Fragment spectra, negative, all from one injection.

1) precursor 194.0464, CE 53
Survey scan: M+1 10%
* 74.025 44% C2H4NO2- glycinate
* 79.958 7%
* 93.035 100% C6H5O- (piece *c1ccc(O)cc1)
* 100.005 54% C3H2NO3- loss of C6H6O
* 150.057 10% C8H8NO2- loss of CO2
* 194.047 14% precursor
Interpretation: Neutral formula C9H9NO4 ([M-H]-); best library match 4-Hydroxyhippuric acid, SMILES N(CC(=O)O)C(=O)c1ccc(O)cc1. (Benzenoids > Benzene and substituted derivatives). Eluted at 3.5 min.

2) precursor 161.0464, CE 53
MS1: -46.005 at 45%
* 71.014 20% C3H3O2- loss of C3H6O3
* 71.050 40% C4H7O- loss of C2H2O4
* 87.009 100% C3H3O3- loss of C3H6O2
* 87.046 22% C4H7O2- loss of C2H2O3
* 99.046 27% C5H7O2- loss of CH2O3
* 134.114 24%
* 143.036 50% C6H7O4- loss of H2O
* 150.091 25%
* 154.198 25%
* 161.047 95% precursor
Interpretation: Composition C6H9O5-; not identified further. (p = 0.91). Eluted at 3.5 min.

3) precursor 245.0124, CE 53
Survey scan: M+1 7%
* 53.010 6%
* 59.014 13% C2H3O2-
* 79.958 20%
* 91.973 12%
* 93.035 11% C6H5O-
* 119.052 16% C8H7O-
* 122.038 39% C7H6O2-•
* 150.033 100% C8H6O3-•
* 165.057 48% C9H9O3- loss of SO3
* 245.013 63% precursor
Interpretation: C9H9O6S-; most likely C9H10O6S as [M-H]-. No structure assigned. (p = 0.98). Eluted at 3.7 min.
Possible structures for C9H10O6S [M-H]- (probability): COc1cc(C(C)=O)ccc1OS(=O)(=O)O (in silico): 0.13; Paeonol sulfate, COc1ccc(C(C)=O)c(OS(=O)(=O)O)c1: 0.05; other: 0.82

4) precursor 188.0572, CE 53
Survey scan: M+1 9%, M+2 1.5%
* 58.030 18% C2H4NO-
* 59.014 44% C2H3O2-
* 100.078 22% C5H10NO- loss of C2O4
* 102.057 100% C4H8NO2- loss of C3H2O3
* 116.025 10%
* 128.036 76% C5H6NO3- loss of C2H4O2
* 144.068 21% C6H10NO3- loss of CO2
* 146.047 13% C5H8NO4- loss of C2H2O
* 170.047 23% C7H8NO4- loss of H2O
* 188.058 45% precursor
Interpretation: Composition C7H10NO5-; not identified further. Class: Carboxylic acids and derivatives. (p = 1.00). Eluted at 3.8 min.

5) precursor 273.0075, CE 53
* 133.031 61% C8H5O2-
* 134.039 100% C8H6O2-•
* 171.944 44%
* 178.028 68% C9H6O4-•
* 193.051 55% C10H9O4- loss of SO3
Interpretation: C10H9O7S-; most likely C10H10O7S as [M-H]-. No structure assigned. Class: Cinnamic acids and derivatives. (p = 0.98). Eluted at 4.0 min.
Possible structures for C10H10O7S [M-H]- (probability): ferulic acid 4-sulfate, COc1cc(C=CC(=O)O)ccc1OS(=O)(=O)O: 0.27; Isoferulic acid 3-sulfate, COc1ccc(C=CC(=O)O)cc1OS(=O)(=O)O: 0.04; other: 0.69

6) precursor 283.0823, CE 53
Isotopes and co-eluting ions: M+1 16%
* 59.014 14% C2H3O2-
* 71.014 10% C3H3O2-
* 78.089 6%
* 85.030 11% C4H5O2-
* 86.879 6%
* 87.009 12% C3H3O3-
* 91.976 9%
* 106.044 7%
* 107.052 100% C7H7O-
* 283.081 10% precursor
Interpretation: C13H15O7-; most likely C13H16O7 as [M-H]-. No structure assigned. (p = 0.91). Eluted at 4.1 min.

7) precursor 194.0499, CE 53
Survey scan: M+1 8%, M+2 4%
* 79.958 100%
* 80.966 10% HO3S-
* 106.982 11%
* 194.050 55% precursor
Interpretation: Best structure, with high confidence: MES, O=S(=O)(O)CCN1CCOCC1 (C6H13NO4S, [M-H]-). (p = 0.91). Eluted at 4.2 min.
Possible structures for C6H13NO4S [M-H]- (probability): MES, O=S(=O)(O)CCN1CCOCC1: 0.91; other: 0.09

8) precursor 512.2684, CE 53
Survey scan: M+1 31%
* 79.958 100%
* 80.965 16% HO3S-
* 124.009 9%
* 512.269 89% precursor
Interpretation: C26H42NO7S-; most likely C26H43NO7S as [M-H]-. No structure assigned. Class: Steroids and steroid derivatives. (p = 0.99). Eluted at 4.3 min.
Possible structures for C26H43NO7S [M-H]- (probability): CC(C=CC(=O)NCCS(=O)(=O)O)C1CCC2C3C(O)C(O)C4CC(O)CCC4(C)C3CCC12C: 0.09; CC(CCC(=O)NCCS(=O)(=O)O)C1CCC2C3C(O)C=C4CC(O)CCC4(C)C3CC(O)C12C (in silico): 0.04; other: 0.87

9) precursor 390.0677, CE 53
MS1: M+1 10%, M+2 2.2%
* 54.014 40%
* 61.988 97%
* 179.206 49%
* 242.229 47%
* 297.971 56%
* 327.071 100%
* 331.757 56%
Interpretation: Unassigned. Eluted at 4.4 min.

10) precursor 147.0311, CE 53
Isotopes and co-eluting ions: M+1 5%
* 57.034 39% C3H5O- loss of C2H2O4
* 85.030 57% C4H5O2- loss of CH2O3
* 87.010 31% C3H3O3- loss of C2H4O2
* 101.026 16%
* 103.041 18% C4H7O3- loss of CO2
* 129.021 100% C5H5O4- loss of H2O
* 137.903 9%
* 147.031 32% precursor
Interpretation: Composition C5H7O5-; not identified further. (p = 0.92). Eluted at 4.6 min.

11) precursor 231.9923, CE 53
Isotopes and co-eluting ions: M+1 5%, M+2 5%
* 79.958 18%
* 91.020 16%
* 107.039 52% C6H5NO-•
* 108.047 100% C6H6NO-
* 152.036 57% C7H6NO3- loss of SO3
* 157.812 7%
* 231.992 30% precursor
Interpretation: C7H6NO6S-; most likely C7H7NO6S as [M-H]-. No structure assigned. (p = 0.98). Eluted at 4.9 min.
Possible structures for C7H7NO6S [M-H]- (probability): Nc1cc(C(=O)O)ccc1OS(=O)(=O)O (in silico): 0.06; 3-amino-2-hydroxy-5-sulfobenzoic acid, Nc1cc(S(=O)(=O)O)cc(C(=O)O)c1O: 0.06; Nc1ccc(C(=O)O)cc1OS(=O)(=O)O (in silico): 0.06; other: 0.82

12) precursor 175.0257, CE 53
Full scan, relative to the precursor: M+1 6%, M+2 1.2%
* 59.014 14% C2H3O2-
* 69.035 9% C4H5O-
* 71.014 15% C3H3O2-
* 87.009 100% C3H3O3- loss of C3H4O3
* 115.005 29% C4H3O4- loss of C2H4O2
* 175.026 14% precursor
Interpretation: Composition C6H7O6-; not identified further. (p = 0.90). Eluted at 5.0 min.

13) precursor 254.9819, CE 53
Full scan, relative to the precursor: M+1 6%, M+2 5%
* 59.014 24% C2H3O2-
* 71.014 23% C3H3O2-
* 72.993 4% C2HO3-
* 87.009 100% C3H3O3-
* 96.961 6% HO4S-
* 115.005 57% C4H3O4-
* 175.026 75% C6H7O6- loss of SO3
* 254.982 46% precursor
Interpretation: C6H7O9S-; most likely C6H8O9S as [M-H]-. No structure assigned. (p = 0.98). Eluted at 5.1 min.
Possible structures for C6H8O9S [M-H]- (probability): ascorbic acid 2-sulfate, O=C1OC(C(O)CO)C(O)=C1OS(=O)(=O)O: 0.43; Ascorbic acid 3-sulfate, O=C1OC(C(O)CO)C(OS(=O)(=O)O)=C1O: 0.20; other: 0.37

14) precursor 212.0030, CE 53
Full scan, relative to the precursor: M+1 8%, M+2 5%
* 79.958 100%
* 80.966 15% HO3S-
* 86.075 3%
* 104.052 11% C7H6N-
* 131.039 41% C8H5NO-•
* 132.047 98% C8H6NO- loss of SO3
* 212.003 37% precursor
Interpretation: Composition C8H6NO4S-; not identified further. (p = 0.92). Eluted at 5.3 min.

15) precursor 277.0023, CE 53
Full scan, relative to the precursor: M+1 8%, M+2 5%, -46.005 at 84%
* 67.019 9% C4H3O-
* 72.069 8%
* 95.015 100% C5H3O2-
* 96.961 14% HO4S-
* 123.010 73%
* 138.033 10%
* 160.165 11%
* 167.000 27%
* 182.023 53% C8H6O5-•
* 197.046 37% C9H9O5- loss of SO3
Interpretation: Composition C9H9O8S-; not identified further. Class: Benzene and substituted derivatives. (p = 1.00). Eluted at 5.3 min.

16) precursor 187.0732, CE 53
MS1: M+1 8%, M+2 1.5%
* 58.030 100% C2H4NO-
* 90.070 6%
* 98.957 7%
* 101.073 9% C4H9N2O- loss of C3H2O3
* 115.022 20%
* 125.073 33% C6H9N2O- loss of CH2O3
* 127.053 26% C5H7N2O2- loss of C2H4O2
* 145.063 37% C5H9N2O3- loss of C2H2O
* 169.062 8% C7H9N2O3- loss of H2O
* 187.072 27% precursor
Interpretation: Composition C7H11N2O4-; not identified further. Class: Carboxylic acids and derivatives. (p = 0.92). Eluted at 5.4 min.

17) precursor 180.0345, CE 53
* 79.958 100%
* 80.966 7% HO3S- loss of C5H9NO
* 106.982 9%
* 180.035 50% precursor
Interpretation: C5H10NO4S-; most likely C5H11NO4S as [M-H]-. No structure assigned. (p = 0.91). Eluted at 5.5 min.
Possible structures for C5H11NO4S [M-H]- (probability): Acamprosate, CC(=O)NCCCS(=O)(=O)O: 0.18; 2-(propanoylamino)ethanesulfonic acid, CCC(=O)NCCS(=O)(=O)O: 0.10; 2-(2-oxopropylamino)ethanesulfonic acid, CC(=O)CNCCS(=O)(=O)O: 0.05; other: 0.67

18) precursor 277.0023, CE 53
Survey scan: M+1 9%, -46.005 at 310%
* 82.975 32%
* 95.015 99% C5H3O2-
* 123.011 83%
* 167.000 37%
* 182.023 100% C8H6O5-•
* 197.046 50% C9H9O5- loss of SO3
Interpretation: Composition C9H9O8S-; not identified further. Class: Benzene and substituted derivatives. (p = 1.00). Eluted at 5.7 min.

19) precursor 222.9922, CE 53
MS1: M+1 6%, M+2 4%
* 69.035 9% C4H5O-
* 71.014 14% C3H3O2-
* 73.030 7% C3H5O2-
* 79.958 100%
* 80.966 45% HO3S-
* 85.030 7% C4H5O2-
* 96.961 6% HO4S-
* 113.026 5%
* 115.041 5% C5H7O3-
* 222.993 52% precursor
Interpretation: C6H7O7S-; most likely C6H8O7S as [M-H]-. No structure assigned. (p = 0.99). Eluted at 5.7 min.

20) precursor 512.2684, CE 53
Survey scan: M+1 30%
* 79.958 100%
* 80.966 12% HO3S-
* 87.974 3%
* 93.974 3%
* 106.982 10%
* 124.009 5%
* 247.040 5%
* 483.136 5%
* 512.268 69% precursor
Interpretation: C26H42NO7S-; most likely C26H43NO7S as [M-H]-. No structure assigned. Class: Steroids and steroid derivatives. (p = 0.99). Eluted at 5.8 min.
Possible structures for C26H43NO7S [M-H]- (probability): CC(C=CC(=O)NCCS(=O)(=O)O)C1CCC2C3C(O)C(O)C4CC(O)CCC4(C)C3CCC12C: 0.09; CC(CCC(=O)NCCS(=O)(=O)O)C1CCC2C3C(O)C=C4CC(O)CCC4(C)C3CC(O)C12C (in silico): 0.04; other: 0.87

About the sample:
Organism: Rattus norvegicus
Mass spectrometer: Thermo Q Exactive Orbitrap
Run details: time: 3 weeks treatment; health: chronic social isolation (depression model); treatment: vehicle (saline); material: serum; chromatography: HILIC; SeQuant ZIC-HILIC (150 x 2.1mm,5um); group: Chronic social isolation
Project: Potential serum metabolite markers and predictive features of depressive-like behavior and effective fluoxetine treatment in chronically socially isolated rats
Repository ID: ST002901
